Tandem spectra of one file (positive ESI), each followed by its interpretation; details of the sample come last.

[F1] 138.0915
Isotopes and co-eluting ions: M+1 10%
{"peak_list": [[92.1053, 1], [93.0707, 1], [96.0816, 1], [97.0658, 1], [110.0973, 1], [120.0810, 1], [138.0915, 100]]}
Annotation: The ion is C8H12NO+. Estimated probability 0.99. tR 2.6 min. Collision energy 30.
Assigned peaks: m/z 93.0707 C7H9+ (CH3NO lost); m/z 96.0816 C6H10N+ (C2H2O lost); m/z 97.0658 C6H9O+ (C2H3N lost); m/z 110.0973 C7H12N+ (CO lost); m/z 120.0810 C8H10N+ (H2O lost); m/z 138.0915 C8H12NO+ (precursor)

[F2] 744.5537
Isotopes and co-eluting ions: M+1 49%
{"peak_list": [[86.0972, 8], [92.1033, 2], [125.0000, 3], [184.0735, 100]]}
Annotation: The ion is C41H79NO8P+. Estimated probability 1.00. tR 2.7 min. Collision energy 30.
Assigned peaks: m/z 86.0972 C5H12N+; m/z 184.0735 C5H15NO4P+

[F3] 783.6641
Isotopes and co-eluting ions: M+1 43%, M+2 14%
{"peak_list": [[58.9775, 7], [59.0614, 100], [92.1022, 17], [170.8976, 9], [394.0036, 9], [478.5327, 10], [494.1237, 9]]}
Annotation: No confident match or formula. tR 2.5 min. Collision energy 30.

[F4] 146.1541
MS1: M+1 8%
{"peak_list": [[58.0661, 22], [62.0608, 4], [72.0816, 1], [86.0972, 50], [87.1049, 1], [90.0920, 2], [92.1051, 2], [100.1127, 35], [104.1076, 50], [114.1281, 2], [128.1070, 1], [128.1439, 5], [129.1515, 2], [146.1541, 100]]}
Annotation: Likely formula C8H19NO ([M+H]+, ion C8H20NO+). Likely class: Organonitrogen compounds. Estimated probability 0.90. tR 2.6 min. Collision energy 30.
Candidates for C8H19NO [M+H]+, with the chance of each: N-ethyl-N-propylpropan-1-amine oxide, CCC[N+]([O-])(CC)CCC: 0.31; CCCC[N+](C)([O-])CCC (in silico): 0.06; none of these: 0.63
Assigned peaks: m/z 58.0661 C3H8N+ (C5H12O lost); m/z 62.0608 C2H8NO+ (C6H12 lost); m/z 86.0972 C5H12N+ (C3H8O lost); m/z 100.1127 C6H14N+ (C2H6O lost); m/z 104.1076 C5H14NO+ (C3H6 lost); m/z 128.1439 C8H18N+ (H2O lost); m/z 146.1541 C8H20NO+ (precursor)

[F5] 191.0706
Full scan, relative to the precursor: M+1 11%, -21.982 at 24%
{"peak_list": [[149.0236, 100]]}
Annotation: The ion is C11H11O3+. Estimated probability 0.99. tR 2.4 min. Collision energy 30.
Assigned peaks: m/z 149.0236 C8H5O3+ (C3H6 lost)

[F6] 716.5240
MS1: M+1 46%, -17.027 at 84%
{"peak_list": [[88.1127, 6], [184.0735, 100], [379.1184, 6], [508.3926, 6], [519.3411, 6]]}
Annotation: The ion is C39H75NO8P+. Estimated probability 0.93. tR 2.6 min. Collision energy 30.
Assigned peaks: m/z 88.1127 C5H14N+; m/z 184.0735 C5H15NO4P+; m/z 508.3926 C30H55NO3P+

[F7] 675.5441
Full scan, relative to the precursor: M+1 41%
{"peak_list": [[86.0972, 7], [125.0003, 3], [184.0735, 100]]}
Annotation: sphingomyelin; SM 32:1;O2; C37H75N2O6P; [M+H]+. tR 2.6 min. Collision energy 30.
Assigned peaks: m/z 86.0972 C5H12N+; m/z 184.0735 C5H15NO4P+

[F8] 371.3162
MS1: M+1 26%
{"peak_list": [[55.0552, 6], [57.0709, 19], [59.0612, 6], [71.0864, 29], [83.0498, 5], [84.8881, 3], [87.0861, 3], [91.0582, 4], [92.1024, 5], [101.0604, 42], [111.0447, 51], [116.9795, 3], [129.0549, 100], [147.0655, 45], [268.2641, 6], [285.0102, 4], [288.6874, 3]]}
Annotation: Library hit: Di(2-ethylhexyl) adipate; C22H42O4; [M+H]+; C(CC)CC(CC)COC(=O)CCCCC(=O)OCC(CC)CCCC. Compound class: Lipids and lipid-like molecules / Fatty Acyls. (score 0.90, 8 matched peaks). tR 2.5 min. Collision energy 30.
Assigned peaks: m/z 55.0552 C4H7+; m/z 57.0709 C4H9+ from *CCCC; m/z 71.0864 C5H11+; m/z 83.0498 C5H7O+; m/z 101.0604 C5H9O2+; m/z 111.0447 C6H7O2+; m/z 129.0549 C6H9O3+; m/z 147.0655 C6H11O4+

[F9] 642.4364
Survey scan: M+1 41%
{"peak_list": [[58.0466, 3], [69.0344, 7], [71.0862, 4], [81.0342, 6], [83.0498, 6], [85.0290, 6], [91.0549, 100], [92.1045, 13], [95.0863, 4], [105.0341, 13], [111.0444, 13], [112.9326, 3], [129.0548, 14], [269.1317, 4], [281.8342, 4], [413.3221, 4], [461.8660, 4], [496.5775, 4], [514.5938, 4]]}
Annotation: Likely formula C38H56O7 ([M+NH4]+, ion C38H60NO7+). Estimated probability 0.90. tR 2.7 min. Collision energy 30.
Assigned peaks: m/z 69.0344 C4H5O+; m/z 71.0862 C5H11+; m/z 81.0342 C5H5O+; m/z 83.0498 C5H7O+; m/z 85.0290 C4H5O2+; m/z 91.0549 C7H7+; m/z 95.0863 C7H11+; m/z 105.0341 C7H5O+; m/z 111.0444 C6H7O2+; m/z 129.0548 C6H9O3+

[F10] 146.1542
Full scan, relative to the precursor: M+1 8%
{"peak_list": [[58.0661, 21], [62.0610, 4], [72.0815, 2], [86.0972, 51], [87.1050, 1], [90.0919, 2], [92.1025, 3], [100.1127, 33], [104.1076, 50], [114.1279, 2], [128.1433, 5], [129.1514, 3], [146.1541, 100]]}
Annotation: Likely formula C8H19NO ([M+H]+, ion C8H20NO+). Likely class: Organonitrogen compounds. Estimated probability 0.90. tR 2.5 min. Collision energy 30.
Candidates for C8H19NO [M+H]+, with the chance of each: N-ethyl-N-propylpropan-1-amine oxide, CCC[N+]([O-])(CC)CCC: 0.31; CCCC[N+](C)([O-])CCC (in silico): 0.06; none of these: 0.63
Assigned peaks: m/z 58.0661 C3H8N+ (C5H12O lost); m/z 62.0610 C2H8NO+ (C6H12 lost); m/z 86.0972 C5H12N+ (C3H8O lost); m/z 100.1127 C6H14N+ (C2H6O lost); m/z 104.1076 C5H14NO+ (C3H6 lost); m/z 114.1279 C7H16N+ (CH4O lost); m/z 128.1433 C8H18N+ (H2O lost); m/z 146.1541 C8H20NO+ (precursor)

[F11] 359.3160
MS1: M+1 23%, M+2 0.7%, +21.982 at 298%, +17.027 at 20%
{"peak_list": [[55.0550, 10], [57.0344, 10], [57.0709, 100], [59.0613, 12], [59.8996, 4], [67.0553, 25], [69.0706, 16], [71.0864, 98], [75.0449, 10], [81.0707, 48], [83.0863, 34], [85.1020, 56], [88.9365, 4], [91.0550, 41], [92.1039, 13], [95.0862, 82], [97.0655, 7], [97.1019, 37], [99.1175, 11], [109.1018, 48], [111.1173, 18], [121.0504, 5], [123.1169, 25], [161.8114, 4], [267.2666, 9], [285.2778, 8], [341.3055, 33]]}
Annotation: C21H42O4, seen as [M+H]+: MG 18:0. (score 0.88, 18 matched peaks). tR 2.4 min. Collision energy 30.
Assigned peaks: m/z 55.0550 C4H7+; m/z 57.0344 C3H5O+; m/z 57.0709 C4H9+; m/z 67.0553 C5H7+; m/z 69.0706 C5H9+; m/z 71.0864 C5H11+; m/z 75.0449 C3H7O2+; m/z 81.0707 C6H9+; m/z 83.0863 C6H11+; m/z 85.1020 C6H13+; m/z 95.0862 C7H11+; m/z 97.1019 C7H13+; m/z 99.1175 C7H15+; m/z 109.1018 C8H13+; m/z 111.1173 C8H15+; m/z 123.1169 C9H15+

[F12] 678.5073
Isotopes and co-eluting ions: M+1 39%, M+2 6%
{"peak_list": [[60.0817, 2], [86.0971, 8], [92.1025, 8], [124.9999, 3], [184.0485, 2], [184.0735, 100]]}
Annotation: PC 28:0, C36H72NO8P, [M+H]+; phosphatidylcholine by its class-specific fragments. tR 2.7 min. Collision energy 30.
Assigned peaks: m/z 86.0971 C5H12N+; m/z 184.0735 C5H15NO4P+

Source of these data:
Source: Homo sapiens
Instrument: Thermo Q Exactive Orbitrap
Extract: methanol
Material: melanoma cells
Strain: A375
Method: positive ion mode, C18 reversed phase
Sample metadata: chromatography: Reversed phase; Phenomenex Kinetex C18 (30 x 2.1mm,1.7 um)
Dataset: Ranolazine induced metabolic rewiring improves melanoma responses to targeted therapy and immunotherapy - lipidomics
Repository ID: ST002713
